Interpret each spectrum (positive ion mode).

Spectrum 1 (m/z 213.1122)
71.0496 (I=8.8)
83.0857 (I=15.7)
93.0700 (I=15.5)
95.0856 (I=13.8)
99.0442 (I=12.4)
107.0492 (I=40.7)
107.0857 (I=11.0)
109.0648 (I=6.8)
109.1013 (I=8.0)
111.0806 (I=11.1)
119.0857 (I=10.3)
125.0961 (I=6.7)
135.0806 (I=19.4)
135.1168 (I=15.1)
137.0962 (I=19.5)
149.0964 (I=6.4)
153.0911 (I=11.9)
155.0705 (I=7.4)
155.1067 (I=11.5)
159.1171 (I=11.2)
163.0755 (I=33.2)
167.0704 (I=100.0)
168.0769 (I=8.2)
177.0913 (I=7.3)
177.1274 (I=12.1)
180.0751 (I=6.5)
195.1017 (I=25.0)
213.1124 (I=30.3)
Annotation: Composition C11H17O4+; not identified further. Class: Phenols. Estimated probability 1.00. tR 132 s.

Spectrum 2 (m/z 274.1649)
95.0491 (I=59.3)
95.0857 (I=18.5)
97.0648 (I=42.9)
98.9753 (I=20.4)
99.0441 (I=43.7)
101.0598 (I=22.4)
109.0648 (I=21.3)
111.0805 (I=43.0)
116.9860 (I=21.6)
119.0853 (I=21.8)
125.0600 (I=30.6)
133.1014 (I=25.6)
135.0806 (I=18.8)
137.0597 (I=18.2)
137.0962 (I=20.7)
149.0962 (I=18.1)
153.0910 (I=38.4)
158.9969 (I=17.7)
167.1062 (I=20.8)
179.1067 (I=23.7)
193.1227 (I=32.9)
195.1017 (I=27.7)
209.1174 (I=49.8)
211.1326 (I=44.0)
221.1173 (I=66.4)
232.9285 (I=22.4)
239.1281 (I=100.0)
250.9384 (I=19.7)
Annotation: Composition C13H24NO5+; not identified further. Estimated probability 1.00. tR 134 s.

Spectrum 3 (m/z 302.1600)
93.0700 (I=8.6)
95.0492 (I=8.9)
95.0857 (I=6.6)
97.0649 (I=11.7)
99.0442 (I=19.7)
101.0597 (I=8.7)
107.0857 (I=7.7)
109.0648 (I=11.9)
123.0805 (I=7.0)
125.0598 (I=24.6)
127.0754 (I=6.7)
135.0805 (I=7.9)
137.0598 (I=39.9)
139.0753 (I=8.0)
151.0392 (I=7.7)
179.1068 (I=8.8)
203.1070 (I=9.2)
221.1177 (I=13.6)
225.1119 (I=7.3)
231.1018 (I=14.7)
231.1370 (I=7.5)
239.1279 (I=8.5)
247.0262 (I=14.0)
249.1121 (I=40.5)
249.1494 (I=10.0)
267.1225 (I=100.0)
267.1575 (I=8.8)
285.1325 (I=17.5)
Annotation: Ion C14H24NO6+, likely [M+NH4]+ of C14H20O6; structure open. Estimated probability 0.98. tR 134 s.

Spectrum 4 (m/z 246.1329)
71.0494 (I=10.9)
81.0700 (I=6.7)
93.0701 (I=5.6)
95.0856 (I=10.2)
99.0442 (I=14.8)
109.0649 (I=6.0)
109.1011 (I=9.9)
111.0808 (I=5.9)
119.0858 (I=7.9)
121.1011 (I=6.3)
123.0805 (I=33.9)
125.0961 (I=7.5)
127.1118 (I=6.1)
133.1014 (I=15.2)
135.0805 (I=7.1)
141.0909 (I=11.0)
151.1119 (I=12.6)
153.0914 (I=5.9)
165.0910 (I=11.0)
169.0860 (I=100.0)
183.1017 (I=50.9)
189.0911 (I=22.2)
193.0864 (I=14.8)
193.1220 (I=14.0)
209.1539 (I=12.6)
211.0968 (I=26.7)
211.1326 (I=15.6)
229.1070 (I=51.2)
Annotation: Ion C11H20NO5+, likely [M+NH4]+ of C11H16O5; structure open. Estimated probability 0.97. tR 134 s.

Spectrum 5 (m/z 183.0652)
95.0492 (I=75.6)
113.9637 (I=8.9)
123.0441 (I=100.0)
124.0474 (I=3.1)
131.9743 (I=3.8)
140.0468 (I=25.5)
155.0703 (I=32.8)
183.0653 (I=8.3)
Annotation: Syringaldehyde, C9H10O4, [M+H]+, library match (level 2). SMILES COc1cc(C=O)cc(OC)c1O. tR 135 s.

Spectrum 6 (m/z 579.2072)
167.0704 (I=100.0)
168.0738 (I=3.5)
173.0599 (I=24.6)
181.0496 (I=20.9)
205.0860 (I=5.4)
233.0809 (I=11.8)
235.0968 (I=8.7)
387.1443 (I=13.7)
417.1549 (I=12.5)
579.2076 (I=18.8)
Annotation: Composition C28H35O13+; not identified further. Class: Lignan glycosides. Estimated probability 1.00. tR 137 s.
Chance of each structure for C28H36O14 [M+H-H2O]+: 0.15 COc1cc(C2OCC3(OC4OC(CO)C(O)C(O)C4O)C(c4cc(OC)c(O)c(OC)c4)OCC23)cc(OC)c1O; 0.85 not listed

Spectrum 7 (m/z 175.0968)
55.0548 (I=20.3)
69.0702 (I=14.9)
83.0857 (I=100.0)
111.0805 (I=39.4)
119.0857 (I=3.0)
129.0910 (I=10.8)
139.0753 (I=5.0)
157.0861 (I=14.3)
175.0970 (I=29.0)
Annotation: Level 2: Suberic acid | C8H14O4 | [M+H]+ | O=C(O)CCCCCCC(=O)O Shorthand FA 8:1;O2. tR 138 s.

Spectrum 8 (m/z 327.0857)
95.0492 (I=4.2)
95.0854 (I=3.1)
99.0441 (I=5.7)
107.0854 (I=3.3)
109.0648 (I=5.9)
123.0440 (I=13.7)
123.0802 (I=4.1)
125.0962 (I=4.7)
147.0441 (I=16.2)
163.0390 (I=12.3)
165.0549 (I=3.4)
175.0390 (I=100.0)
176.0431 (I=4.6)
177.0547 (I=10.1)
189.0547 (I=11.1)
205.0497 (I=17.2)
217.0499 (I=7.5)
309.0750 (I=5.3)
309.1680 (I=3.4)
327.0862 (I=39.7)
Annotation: Composition C18H15O6+; not identified further. Class: Flavonoids. Estimated probability 1.00. tR 139 s.

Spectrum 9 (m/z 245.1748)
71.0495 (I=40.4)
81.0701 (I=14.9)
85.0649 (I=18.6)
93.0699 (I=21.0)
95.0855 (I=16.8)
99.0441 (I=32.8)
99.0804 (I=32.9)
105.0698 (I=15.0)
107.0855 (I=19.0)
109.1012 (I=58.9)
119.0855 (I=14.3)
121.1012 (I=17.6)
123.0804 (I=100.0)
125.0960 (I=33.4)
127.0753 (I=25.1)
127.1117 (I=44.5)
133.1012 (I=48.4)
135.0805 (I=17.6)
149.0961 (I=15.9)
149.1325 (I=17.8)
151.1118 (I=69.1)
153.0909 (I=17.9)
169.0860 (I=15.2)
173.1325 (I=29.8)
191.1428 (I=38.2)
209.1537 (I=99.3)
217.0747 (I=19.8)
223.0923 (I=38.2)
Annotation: Ion C13H25O4+, likely [M+H]+ of C13H24O4; structure open. Estimated probability 0.95. tR 140 s.

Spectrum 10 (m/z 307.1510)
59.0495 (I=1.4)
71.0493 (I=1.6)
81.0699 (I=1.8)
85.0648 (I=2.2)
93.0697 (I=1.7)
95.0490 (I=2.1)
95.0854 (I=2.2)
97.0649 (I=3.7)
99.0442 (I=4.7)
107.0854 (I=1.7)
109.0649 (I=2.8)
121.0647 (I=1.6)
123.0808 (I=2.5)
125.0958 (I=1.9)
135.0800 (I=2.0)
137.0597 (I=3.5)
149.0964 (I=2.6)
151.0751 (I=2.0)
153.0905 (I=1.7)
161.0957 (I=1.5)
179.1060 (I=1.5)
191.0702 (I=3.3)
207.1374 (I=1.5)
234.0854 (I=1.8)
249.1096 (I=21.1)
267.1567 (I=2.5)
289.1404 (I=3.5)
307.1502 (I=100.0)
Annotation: Ion C15H24NaO5+, likely [M+Na]+ of C15H24O5; structure open. Estimated probability 0.95. tR 140 s.

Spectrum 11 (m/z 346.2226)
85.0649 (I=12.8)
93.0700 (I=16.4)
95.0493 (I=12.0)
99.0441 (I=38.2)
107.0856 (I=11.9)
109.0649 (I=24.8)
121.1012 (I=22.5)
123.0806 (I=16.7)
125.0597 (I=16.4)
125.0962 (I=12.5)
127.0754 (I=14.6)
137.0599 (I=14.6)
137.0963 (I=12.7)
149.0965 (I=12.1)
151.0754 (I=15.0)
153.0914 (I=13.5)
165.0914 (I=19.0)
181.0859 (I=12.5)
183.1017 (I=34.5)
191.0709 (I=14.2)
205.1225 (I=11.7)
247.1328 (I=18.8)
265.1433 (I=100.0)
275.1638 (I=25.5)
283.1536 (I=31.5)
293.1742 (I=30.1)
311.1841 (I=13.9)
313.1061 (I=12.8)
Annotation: Ion C17H32NO6+, likely [M+NH4]+ of C17H28O6; structure open. Estimated probability 0.96. tR 143 s.

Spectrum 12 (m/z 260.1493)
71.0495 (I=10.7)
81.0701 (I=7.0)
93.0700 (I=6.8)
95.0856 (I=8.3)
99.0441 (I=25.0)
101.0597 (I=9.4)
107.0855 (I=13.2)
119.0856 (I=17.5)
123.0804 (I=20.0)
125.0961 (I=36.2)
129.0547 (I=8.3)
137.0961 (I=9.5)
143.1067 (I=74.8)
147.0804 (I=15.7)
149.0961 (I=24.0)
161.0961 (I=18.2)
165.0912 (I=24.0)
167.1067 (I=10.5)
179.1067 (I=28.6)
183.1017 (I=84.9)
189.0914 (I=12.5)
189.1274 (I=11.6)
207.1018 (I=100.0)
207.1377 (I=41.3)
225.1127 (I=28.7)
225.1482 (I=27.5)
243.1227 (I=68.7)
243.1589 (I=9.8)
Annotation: Ion C12H22NO5+, likely [M+NH4]+ of C12H18O5; structure open. Estimated probability 0.99. tR 144 s.

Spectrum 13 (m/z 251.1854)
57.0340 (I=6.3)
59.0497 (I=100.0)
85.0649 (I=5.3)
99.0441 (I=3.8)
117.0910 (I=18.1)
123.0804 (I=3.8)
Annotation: Ion C12H27O5+, likely [M+H]+ of C12H26O5; structure open. Class: Organooxygen compounds. Estimated probability 0.97. tR 144 s.
Chance of each structure for C12H26O5 [M+H]+: 0.48 Tetrapropylene glycol, CC(O)COC(C)COC(C)COC(C)CO; 0.05 CC(O)COCC(C)OC(C)COCC(C)O; 0.04 1-[2-[2-(2-hydroxypropoxy)propoxy]propoxy]propan-2-ol, CC(O)COCC(C)OCC(C)OCC(C)O; 0.04 CC(O)COC(C)COCC(C)OCC(C)O; 0.39 not listed

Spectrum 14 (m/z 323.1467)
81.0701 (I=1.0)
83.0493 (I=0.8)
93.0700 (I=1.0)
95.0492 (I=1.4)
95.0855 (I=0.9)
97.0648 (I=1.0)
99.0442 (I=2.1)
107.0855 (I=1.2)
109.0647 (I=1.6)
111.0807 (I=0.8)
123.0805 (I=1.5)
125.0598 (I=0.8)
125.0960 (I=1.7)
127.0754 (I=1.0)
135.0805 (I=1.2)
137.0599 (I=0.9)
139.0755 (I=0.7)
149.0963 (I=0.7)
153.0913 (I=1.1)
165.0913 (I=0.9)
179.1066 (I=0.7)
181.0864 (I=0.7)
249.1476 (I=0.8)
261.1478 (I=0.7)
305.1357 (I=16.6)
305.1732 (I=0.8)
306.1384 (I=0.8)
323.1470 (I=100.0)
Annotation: Ion C15H24NaO6+, likely [M+Na]+ of C15H24O6; structure open. Estimated probability 0.96. tR 144 s.

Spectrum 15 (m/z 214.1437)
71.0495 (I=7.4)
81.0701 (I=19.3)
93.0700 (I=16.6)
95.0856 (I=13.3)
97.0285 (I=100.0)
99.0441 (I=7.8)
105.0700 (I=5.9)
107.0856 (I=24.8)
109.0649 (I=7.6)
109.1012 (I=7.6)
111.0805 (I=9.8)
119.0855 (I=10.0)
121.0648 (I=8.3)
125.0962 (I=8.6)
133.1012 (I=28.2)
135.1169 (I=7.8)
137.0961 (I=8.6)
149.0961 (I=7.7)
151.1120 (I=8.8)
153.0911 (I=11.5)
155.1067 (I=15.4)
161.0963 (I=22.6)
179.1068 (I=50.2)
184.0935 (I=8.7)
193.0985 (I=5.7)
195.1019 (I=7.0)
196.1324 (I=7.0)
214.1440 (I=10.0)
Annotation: Composition C11H20NO3+; not identified further. Estimated probability 1.00. tR 146 s.

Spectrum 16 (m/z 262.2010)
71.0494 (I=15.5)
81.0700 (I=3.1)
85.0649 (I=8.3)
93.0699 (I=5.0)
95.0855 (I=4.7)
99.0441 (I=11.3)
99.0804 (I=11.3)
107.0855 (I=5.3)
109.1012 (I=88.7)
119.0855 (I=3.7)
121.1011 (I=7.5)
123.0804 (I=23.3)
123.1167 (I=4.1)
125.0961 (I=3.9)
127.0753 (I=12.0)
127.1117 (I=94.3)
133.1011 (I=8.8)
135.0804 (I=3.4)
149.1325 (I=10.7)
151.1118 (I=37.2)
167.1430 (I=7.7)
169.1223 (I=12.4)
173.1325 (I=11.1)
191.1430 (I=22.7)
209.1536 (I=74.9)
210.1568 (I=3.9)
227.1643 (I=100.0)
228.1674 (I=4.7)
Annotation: Ion C13H28NO4+, likely [M+NH4]+ of C13H24O4; structure open. Estimated probability 0.99. tR 147 s.
Chance of each structure for C13H24O4 [M+NH4]+: 0.11 CC(=O)CCC(O)C1(C)CCC(C(C)(C)O)O1; 0.89 not listed

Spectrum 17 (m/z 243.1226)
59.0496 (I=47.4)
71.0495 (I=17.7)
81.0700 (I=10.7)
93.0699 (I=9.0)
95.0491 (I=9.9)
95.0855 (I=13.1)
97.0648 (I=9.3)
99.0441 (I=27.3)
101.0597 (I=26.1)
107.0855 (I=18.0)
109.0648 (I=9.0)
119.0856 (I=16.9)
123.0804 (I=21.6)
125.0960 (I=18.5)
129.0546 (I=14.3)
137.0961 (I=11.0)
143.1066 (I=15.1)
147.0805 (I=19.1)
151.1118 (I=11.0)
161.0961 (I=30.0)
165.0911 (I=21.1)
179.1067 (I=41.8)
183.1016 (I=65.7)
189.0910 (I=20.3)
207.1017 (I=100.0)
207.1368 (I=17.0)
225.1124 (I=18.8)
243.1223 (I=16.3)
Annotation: Composition C12H19O5+; not identified further. Estimated probability 1.00. tR 148 s.

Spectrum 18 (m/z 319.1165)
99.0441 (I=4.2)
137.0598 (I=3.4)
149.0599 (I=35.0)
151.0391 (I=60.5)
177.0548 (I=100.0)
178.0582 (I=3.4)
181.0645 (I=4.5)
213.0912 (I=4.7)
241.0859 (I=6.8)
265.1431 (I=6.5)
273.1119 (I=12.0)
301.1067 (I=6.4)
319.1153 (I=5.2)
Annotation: Ion C17H19O6+, likely [M+H]+ of C17H18O6; structure open. Estimated probability 0.99. tR 149 s.
Chance of each structure for C17H18O6 [M+H]+: 0.41 COc1cc(C(=O)C(CO)c2ccc(O)c(OC)c2)ccc1O; 0.18 Erone, COc1cc(C(=O)C(CO)Oc2ccccc2OC)ccc1O; 0.07 COc1ccc(C(=O)C(O)Cc2ccc(O)c(OC)c2)c(O)c1; 0.04 COc1ccc(O)c(C(=O)C(CO)c2ccc(OC)c(O)c2)c1; 0.30 not listed

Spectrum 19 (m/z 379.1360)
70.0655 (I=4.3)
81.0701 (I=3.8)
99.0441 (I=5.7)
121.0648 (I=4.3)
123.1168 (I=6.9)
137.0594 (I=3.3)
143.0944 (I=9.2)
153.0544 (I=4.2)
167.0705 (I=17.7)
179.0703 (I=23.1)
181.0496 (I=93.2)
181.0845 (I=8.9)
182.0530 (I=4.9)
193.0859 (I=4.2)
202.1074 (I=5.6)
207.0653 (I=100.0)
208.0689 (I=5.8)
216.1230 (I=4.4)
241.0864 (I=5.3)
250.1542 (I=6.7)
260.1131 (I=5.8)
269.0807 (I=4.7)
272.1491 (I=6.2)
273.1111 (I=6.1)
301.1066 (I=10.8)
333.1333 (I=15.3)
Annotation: Ion C19H23O8+, likely [M+H]+ of C19H22O8; structure open. Estimated probability 0.94. tR 149 s.
Chance of each structure for C19H22O8 [M+H]+: 0.18 COc1cc(C(=O)C(CO)c2cc(OC)c(O)c(OC)c2)cc(OC)c1O; 0.07 COc1cc(C(=O)C(CO)Oc2c(OC)cccc2OC)cc(OC)c1O; 0.75 not listed

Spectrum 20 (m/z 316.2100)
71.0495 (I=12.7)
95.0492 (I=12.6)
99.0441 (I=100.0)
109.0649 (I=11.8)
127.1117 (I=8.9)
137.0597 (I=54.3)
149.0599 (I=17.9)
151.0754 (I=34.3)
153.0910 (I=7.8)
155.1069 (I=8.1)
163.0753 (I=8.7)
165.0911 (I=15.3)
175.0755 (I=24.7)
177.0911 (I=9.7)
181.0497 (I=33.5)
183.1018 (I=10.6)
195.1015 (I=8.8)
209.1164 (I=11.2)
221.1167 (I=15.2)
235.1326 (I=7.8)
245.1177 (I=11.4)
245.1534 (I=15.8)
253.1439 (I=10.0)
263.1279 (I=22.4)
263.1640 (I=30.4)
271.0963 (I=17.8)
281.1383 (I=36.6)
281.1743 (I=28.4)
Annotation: Ion C16H30NO5+, likely [M+NH4]+ of C16H26O5; structure open. Estimated probability 0.93. tR 154 s.

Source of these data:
Source: Homo sapiens
MS platform: Q Exactive
Preparation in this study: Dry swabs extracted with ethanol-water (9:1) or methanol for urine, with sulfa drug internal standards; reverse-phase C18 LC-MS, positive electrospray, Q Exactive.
This injection: clinical group: healthy; method: C18 positive ESI, Q Exactive; extract: ethanol-water (9:1); material: nasal cavity
Title: Amerindians UrbanizationGradient
